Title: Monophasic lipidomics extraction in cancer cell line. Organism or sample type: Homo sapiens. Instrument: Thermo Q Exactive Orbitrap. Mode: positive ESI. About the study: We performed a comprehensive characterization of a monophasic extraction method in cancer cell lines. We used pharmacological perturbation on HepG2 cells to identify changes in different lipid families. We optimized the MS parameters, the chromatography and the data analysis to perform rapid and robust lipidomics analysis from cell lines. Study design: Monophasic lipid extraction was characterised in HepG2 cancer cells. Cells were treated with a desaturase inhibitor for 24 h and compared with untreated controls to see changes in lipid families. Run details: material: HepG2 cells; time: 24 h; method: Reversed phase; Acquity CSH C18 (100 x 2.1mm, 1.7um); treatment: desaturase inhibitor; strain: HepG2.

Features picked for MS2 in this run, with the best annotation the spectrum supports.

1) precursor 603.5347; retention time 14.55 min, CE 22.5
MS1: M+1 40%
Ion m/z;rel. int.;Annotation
55.924;1;
67.054;7;C5H7+
67.060;3;
69.070;8;C5H9+
81.070;10;C6H9+
83.086;10;C6H11+
93.070;2;C7H9+
95.086;17;C7H11+
97.101;10;C7H13+
109.101;10;C8H13+
111.117;4;C8H15+
121.101;5;C9H13+
123.117;2;C9H15+
135.117;6;C10H15+
149.133;3;C11H17+
165.163;2;C12H21+
247.243;3;C18H31+
265.253;14;C18H33O+
603.534;100;C39H71O4+ precursor
What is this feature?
The ion is C39H71O4+. Class: Glycerolipids. (p = 1.00)

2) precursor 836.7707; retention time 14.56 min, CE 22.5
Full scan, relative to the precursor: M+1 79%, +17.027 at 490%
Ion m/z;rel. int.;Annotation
67.054;4;C5H7+
83.086;8;C6H11+
84.902;5;
95.086;8;C7H11+
104.136;6;
106.047;5;
134.969;6;
298.821;5;
535.474;30;C34H63O4+
537.488;43;C34H65O4+
549.486;27;C35H65O4+
551.503;34;C35H67O4+
563.502;100;C36H67O4+
565.523;41;
577.520;32;C37H69O4+
579.532;33;C37H71O4+
591.538;8;C38H71O4+
707.377;7;
757.652;6;
What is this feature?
Lipid: TG 49:1 (C52H98O6, [M+NH4]+).

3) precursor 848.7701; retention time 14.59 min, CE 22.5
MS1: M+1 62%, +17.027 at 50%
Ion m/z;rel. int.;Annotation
83.085;4;C6H11+
86.021;4;
87.086;4;
136.160;4;
409.232;4;
528.168;6;
549.488;100;C35H65O4+
551.502;9;C35H67O4+
575.504;58;C37H67O4+
577.519;66;C37H69O4+
588.438;5;
Annotation?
triacylglycerol; TG 50:2; C53H98O6; [M+NH4]+.

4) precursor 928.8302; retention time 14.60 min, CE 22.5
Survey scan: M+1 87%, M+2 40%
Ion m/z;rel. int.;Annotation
67.054;3;
67.060;2;
69.045;3;
69.070;3;
69.946;2;
69.951;5;
81.070;6;C6H9+
83.085;3;
95.085;7;C7H11+
97.101;4;
107.086;1;
109.101;5;C8H13+
111.117;2;
121.101;2;
123.117;3;
135.117;4;
137.133;1;
149.133;2;
151.148;1;
247.243;2;
265.252;7;C18H33O+
291.268;4;
339.289;5;C21H39O3+
575.504;3;
601.519;10;C39H69O4+
603.534;49;C39H71O4+
605.550;2;
629.550;100;C41H73O4+
631.565;9;C41H75O4+
657.583;3;
911.806;2;
Best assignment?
Lipid: TG 56:4 (C59H106O6, [M+NH4]+).

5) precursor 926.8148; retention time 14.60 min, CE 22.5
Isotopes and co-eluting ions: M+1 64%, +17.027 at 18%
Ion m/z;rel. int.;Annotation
67.054;7;C5H7+
71.086;10;C5H11+
81.070;27;C6H9+
83.086;8;C6H11+
93.070;7;C7H9+
95.085;7;C7H11+
105.848;5;
107.085;10;C8H11+
109.101;8;C8H13+
119.086;6;C9H11+
121.101;12;C9H13+
123.921;5;
133.102;7;C10H13+
135.116;7;C10H15+
171.116;7;C13H15+
203.180;24;C15H23+
205.196;10;C15H25+
239.237;5;C16H31O+
265.252;17;C18H33O+
269.226;24;C20H29+
271.243;9;C20H31+
278.284;8;C19H36N+
287.236;19;C20H31O+
313.270;7;
315.270;10;
339.290;28;C21H39O3+
341.305;30;C21H41O3+
577.518;100;C37H69O4+
603.535;59;C39H71O4+
605.552;82;C39H73O4+
625.517;30;C41H69O4+
627.535;61;C41H71O4+
653.550;21;C43H73O4+
708.883;6;
790.075;5;
909.993;6;
Annotation?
[M+NH4]+ of TG 56:5, C59H104O6 (rule-based lipid annotation).

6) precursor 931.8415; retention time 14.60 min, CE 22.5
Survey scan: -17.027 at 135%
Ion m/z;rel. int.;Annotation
74.097;14;C4H12N+
78.050;9;
79.890;10;
437.538;13;
604.533;51;C38H70NO4+
605.538;48;C38H71NO4+•
606.541;20;
630.552;62;
631.556;100;C40H73NO4+•
632.558;73;C40H74NO4+
711.838;11;
789.560;12;
849.632;16;
Best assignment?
The ion is C58H111N2O6+. This ion alone may not settle the call. (p = 0.95)

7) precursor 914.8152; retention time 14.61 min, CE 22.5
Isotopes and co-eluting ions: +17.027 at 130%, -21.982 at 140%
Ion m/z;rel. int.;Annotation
71.086;9;C5H11+
80.050;20;
81.070;15;C6H9+
83.086;19;C6H11+
95.086;38;C7H11+
109.101;18;C8H13+
123.117;11;C9H15+
135.117;10;C10H15+
151.149;9;C11H19+
205.195;11;C15H25+
227.737;11;
271.242;11;C20H31+
289.253;13;C20H33O+
313.271;14;
327.289;11;C20H39O3+
339.289;21;C21H39O3+
577.518;22;C37H69O4+
591.531;100;C38H71O4+
601.518;13;C39H69O4+
603.535;45;C39H71O4+
605.547;38;C39H73O4+
613.519;21;C40H69O4+
615.539;95;
617.544;13;
627.535;15;C41H71O4+
632.631;54;C42H82NO2+
641.546;46;
838.826;11;
Best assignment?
The ion is C58H108NO6+. Class: Glycerolipids. (p = 0.98)

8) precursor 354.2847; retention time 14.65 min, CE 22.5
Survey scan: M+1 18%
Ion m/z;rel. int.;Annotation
59.049;6;C3H7O+
80.941;1;
87.044;6;C4H7O2+
101.096;2;
103.075;100;C5H11O2+
119.070;5;C5H11O3+
163.133;4;C8H19O3+
175.133;8;C9H19O3+
Which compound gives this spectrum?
Ion C17H40NO6+, likely [M+NH4]+ of C17H36O6; structure open. Class: Organooxygen compounds. (p = 0.94).
Ranked candidates for C17H36O6 [M+NH4]+: CCCCOCCOCCOCOCCOCCOCCCC: 0.24 | something else: 0.76

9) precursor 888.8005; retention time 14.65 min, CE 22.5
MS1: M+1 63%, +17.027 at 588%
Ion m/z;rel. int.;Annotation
71.086;6;C5H11+
81.070;9;C6H9+
83.086;4;C6H11+
93.070;7;C7H9+
95.085;19;C7H11+
107.085;4;C8H11+
109.101;15;C8H13+
120.074;4;
121.101;14;C9H13+
123.117;5;C9H15+
131.086;4;
135.117;15;C10H15+
149.133;5;C11H17+
156.917;4;
177.164;5;C13H21+
181.882;4;
191.180;19;C14H23+
205.195;4;C15H25+
229.230;4;
257.226;17;C19H29+
266.245;4;
275.239;6;C19H31O+
313.274;39;C19H37O3+
327.290;8;C20H39O3+
341.305;22;C21H41O3+
515.818;4;
565.519;58;C36H69O4+
577.519;15;C37H69O4+
579.534;100;C37H71O4+
587.507;27;C38H67O4+
589.513;26;
601.519;15;C39H69O4+
603.540;9;
606.625;13;
615.534;42;C40H71O4+
632.633;23;C42H82NO2+
What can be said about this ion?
The ion is C56H106NO6+. Class: Glycerolipids. (p = 0.96)

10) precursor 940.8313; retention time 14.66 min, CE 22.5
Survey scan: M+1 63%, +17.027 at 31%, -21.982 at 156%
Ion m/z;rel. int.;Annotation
66.968;11;
80.050;17;
81.070;21;C6H9+
95.086;20;C7H11+
105.070;17;C8H9+
107.971;13;
133.121;14;
271.243;16;C20H31+
289.252;15;C20H33O+
343.722;14;
415.766;16;
577.518;28;C37H69O4+
591.816;18;
617.553;100;C40H73O4+
619.565;24;C40H75O4+
641.548;62;C42H73O4+
651.560;15;C43H73NO3+•
What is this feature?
Ion C60H110NO6+, likely [M+NH4]+ of C60H106O6; structure open. Class: Glycerolipids. (p = 1.00)

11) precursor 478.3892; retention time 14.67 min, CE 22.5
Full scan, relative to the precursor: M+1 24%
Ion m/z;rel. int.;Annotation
88.112;100;C5H14N+
102.128;1;
What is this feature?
The ion is C29H52NO4+. (p = 0.97)

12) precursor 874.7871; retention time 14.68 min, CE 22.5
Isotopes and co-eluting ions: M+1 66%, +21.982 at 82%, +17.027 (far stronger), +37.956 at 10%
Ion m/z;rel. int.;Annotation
86.932;7;
264.268;23;C18H34N+
539.482;10;
575.503;100;C37H67O4+
577.519;12;C37H69O4+
601.515;25;
603.530;46;
Which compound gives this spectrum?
The ion is C55H104NO6+. Class: Glycerolipids. (p = 1.00)

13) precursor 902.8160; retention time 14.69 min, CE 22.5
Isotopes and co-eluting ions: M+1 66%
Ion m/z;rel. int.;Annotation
67.053;2;
67.059;6;
69.069;2;
69.950;1;
71.085;2;
81.069;5;C6H9+
83.084;4;
85.100;2;
95.084;7;
97.101;4;
109.101;5;C8H13+
111.117;2;
121.101;4;
123.117;3;
135.117;3;
137.133;2;
149.133;2;
151.148;1;
239.237;2;
245.226;1;
247.242;3;
263.237;2;
265.253;8;C18H33O+
273.258;1;
291.268;2;
313.274;4;
339.289;12;C21H39O3+
341.305;2;
575.504;5;C37H67O4+
577.519;30;C37H69O4+
579.534;2;
601.519;20;C39H69O4+
603.535;100;C39H71O4+
605.550;24;C39H73O4+
629.550;19;C41H73O4+
631.566;5;C41H75O4+
Best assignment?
Lipid: TG 54:3 (C57H104O6, [M+NH4]+). Sum composition; the individual chains are not resolved.

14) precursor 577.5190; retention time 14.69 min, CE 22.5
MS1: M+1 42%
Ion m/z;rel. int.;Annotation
57.070;9;C4H9+
63.083;1;
67.054;3;C5H7+
69.070;4;C5H9+
71.086;9;C5H11+
81.070;10;C6H9+
83.086;14;C6H11+
85.101;4;C6H13+
95.086;10;C7H11+
97.102;4;C7H13+
109.102;8;C8H13+
121.101;3;C9H13+
123.117;2;C9H15+
135.117;3;C10H15+
136.011;2;
239.238;7;C16H31O+
247.245;2;
249.062;2;
265.253;8;C18H33O+
313.273;8;C19H37O3+
566.416;2;
577.519;100;C37H69O4+ precursor
Best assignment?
The ion is C37H69O4+. Class: Glycerolipids. (p = 1.00)

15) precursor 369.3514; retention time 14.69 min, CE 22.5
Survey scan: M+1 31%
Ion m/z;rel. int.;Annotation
55.958;1;
69.070;1;C5H9+
81.070;6;C6H9+
83.086;2;C6H11+
83.924;1;
95.085;7;C7H11+
97.101;3;C7H13+
102.128;1;
109.101;3;C8H13+
111.117;2;C8H15+
119.086;2;C9H11+
120.026;1;
128.143;3;
135.117;6;C10H15+
147.117;8;C11H15+
149.133;5;C11H17+
161.132;11;C12H17+
163.148;2;C12H19+
175.149;7;C13H19+
176.122;2;
189.164;7;C14H21+
191.180;2;C14H23+
193.196;2;C14H25+
203.179;9;C15H23+
205.195;2;C15H25+
213.196;2;
215.180;6;C16H23+
217.195;2;C16H25+
229.195;3;C17H25+
233.226;3;C17H29+
243.212;3;C18H27+
257.226;3;C19H29+
259.242;2;C19H31+
273.257;2;C20H33+
287.274;3;C21H35+
369.351;100;C27H45+ precursor
Best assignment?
The ion is C27H45+. Class: Steroids and steroid derivatives. (p = 0.97)

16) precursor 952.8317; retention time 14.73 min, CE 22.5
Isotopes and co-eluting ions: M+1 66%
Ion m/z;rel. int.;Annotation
67.054;2;
69.070;2;
71.086;8;C5H11+
81.070;11;C6H9+
83.085;6;C6H11+
85.101;7;C6H13+
91.054;3;
93.070;3;
95.086;10;C7H11+
97.101;4;
105.070;3;
107.086;2;
109.101;8;C8H13+
111.117;3;
119.086;2;
121.101;2;
123.117;6;C9H15+
131.085;3;
147.117;2;
157.101;2;
173.133;1;
185.131;2;
187.147;2;
201.164;2;
227.179;3;
267.269;6;C18H35O+
293.226;7;C22H29+
311.238;9;C22H31O+
341.306;12;C21H41O3+
495.075;2;
607.565;100;C39H75O4+
623.501;3;
651.534;47;C43H71O4+
679.562;2;
776.517;2;
921.564;2;
Identity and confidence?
Lipid: TG 58:6 (C61H106O6, [M+NH4]+).

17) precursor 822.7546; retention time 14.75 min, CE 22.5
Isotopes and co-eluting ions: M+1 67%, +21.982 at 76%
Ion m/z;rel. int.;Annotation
83.086;9;C6H11+
88.025;8;
164.115;8;
191.124;9;
212.259;9;
250.871;10;
340.652;8;
369.351;98;C27H45+
523.472;69;C33H63O4+
549.486;100;C35H65O4+
551.504;43;C35H67O4+
577.520;66;C37H69O4+
641.864;10;
820.518;10;
Annotation?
triacylglycerol; TG 48:1; C51H96O6; [M+NH4]+. Sum composition; the individual chains are not resolved.

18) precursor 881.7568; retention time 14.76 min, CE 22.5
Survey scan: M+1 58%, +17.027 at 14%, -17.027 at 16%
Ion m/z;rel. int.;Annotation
63.056;1;
97.974;4;
181.098;1;
244.033;1;
301.281;1;
415.355;1;
440.162;1;
577.520;5;C37H69O4+
579.536;2;
597.490;2;
599.504;6;
625.516;2;C39H70NaO4+
881.757;100;C55H102NaO6+ precursor
Which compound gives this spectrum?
Ion C55H102NaO6+, likely [M+Na]+ of C55H102O6; structure open. Class: Glycerolipids. (p = 0.91)
